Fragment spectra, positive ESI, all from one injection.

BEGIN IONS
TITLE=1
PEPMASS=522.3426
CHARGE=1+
81.070 3 C6H9+
91.055 2 C7H7+
93.070 5 C7H9+
95.050 3 C6H7O+
95.086 3 C7H11+
105.070 3 C8H9+
107.086 3 C8H11+
109.065 3 C7H9O+
110.097 48 C7H12N+
119.086 2 C9H11+
123.080 2 C8H11O+
131.085 2 C10H11+
135.081 2 C9H11O+
145.101 2
151.075 2 C9H11O2+
161.096 2 C11H13O+
416.316 7 C26H42NO3+
434.327 15 C26H44NO4+ (C3H4O3 lost)
486.329 4
487.188 3
504.332 16 C29H46NO6+ (H2O lost)
522.343 100 C29H48NO7+ precursor
END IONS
Composition C29H48NO7+; not identified further. Estimated probability 0.99. RT 419 s.

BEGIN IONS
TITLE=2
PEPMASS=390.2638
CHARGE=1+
79.055 12 C6H7+
81.071 6 C6H9+
82.066 7 C5H8N+
91.055 8 C7H7+
93.070 14 C7H9+
95.050 4 C6H7O+
100.076 26 C5H10NO+
105.070 6 C8H9+
107.086 5 C8H11+
119.086 5 C9H11+
121.101 6
131.086 6 C10H11+
145.101 4
164.144 5 C11H18N+
190.159 9 C13H20N+
216.175 13 C15H22N+
234.185 87 C15H24NO+
328.263 12 C22H34NO+ (CH2O3 lost)
346.273 6
372.253 15 C23H34NO3+ (H2O lost)
373.167 4
390.264 100 C23H36NO4+ precursor
END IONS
Composition C23H36NO4+; not identified further. Estimated probability 0.98. RT 381 s.

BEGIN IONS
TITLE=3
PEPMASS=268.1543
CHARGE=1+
119.086 3
122.060 5 C7H8NO+
124.076 3
147.080 6 C10H11O+
148.075 4
149.096 4 C10H13O+
152.070 12 C8H10NO2+
176.106 7
180.101 3
190.123 20 C12H16NO+ (C2H6O3 lost)
191.107 4 C12H15O2+ (C2H7NO2 lost)
200.107 5 C13H14NO+ (CH8O3 lost)
205.122 6 C13H17O2+ (CH5NO2 lost)
208.099 6
208.133 3
218.117 9 C13H16NO2+ (CH6O2 lost)
222.149 3
233.118 8 C14H17O3+ (H2O + NH3 lost)
236.128 7
250.144 100 C14H20NO3+ (H2O lost)
251.128 11
268.154 30 C14H22NO4+ precursor
END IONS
Composition C14H22NO4+; not identified further. Estimated probability 1.00. RT 367 s.

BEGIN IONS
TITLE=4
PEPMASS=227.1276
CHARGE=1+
79.055 4 C6H7+
81.070 5 C6H9+
91.055 4 C7H7+
93.070 12 C7H9+
95.086 6 C7H11+
105.070 7 C8H9+
107.086 10 C8H11+
109.101 4 C8H13+
111.044 33 C6H7O2+
121.101 28
123.117 4 C9H15+
131.086 27 C10H11+ (C2H8O4 lost)
133.101 14
135.080 7 C9H11O+ (C3H8O3 lost)
139.112 6
149.096 100 C10H13O+ (C2H6O3 lost)
151.112 69 C10H15O+ (C2H4O3 lost)
167.107 52 C10H15O2+ (C2H4O2 lost)
177.091 49 C11H13O2+ (CH6O2 lost)
195.102 79 C11H15O3+ (CH4O lost)
213.112 51
227.127 4 C12H19O4+ precursor
END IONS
Level 3: related to the [M+H]+ ion of Methyl jasmonate, CCC=CCC1C(=O)CCC1CC(=O)OC, with +O -CH2 (+1.9793 Da). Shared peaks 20, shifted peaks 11. So [M+H]+ of C12H18O4. The scaffold is a hypothesis. RT 423 s.

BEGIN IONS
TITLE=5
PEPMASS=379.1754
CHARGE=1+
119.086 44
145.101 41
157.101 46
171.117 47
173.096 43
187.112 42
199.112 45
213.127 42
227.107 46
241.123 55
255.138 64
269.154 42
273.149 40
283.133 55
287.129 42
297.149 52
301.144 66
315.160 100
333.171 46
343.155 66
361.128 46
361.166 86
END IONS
No annotation. RT 365 s.

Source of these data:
Source given for the study: environmental samples
Mass spectrometer: Q Exactive
Preparation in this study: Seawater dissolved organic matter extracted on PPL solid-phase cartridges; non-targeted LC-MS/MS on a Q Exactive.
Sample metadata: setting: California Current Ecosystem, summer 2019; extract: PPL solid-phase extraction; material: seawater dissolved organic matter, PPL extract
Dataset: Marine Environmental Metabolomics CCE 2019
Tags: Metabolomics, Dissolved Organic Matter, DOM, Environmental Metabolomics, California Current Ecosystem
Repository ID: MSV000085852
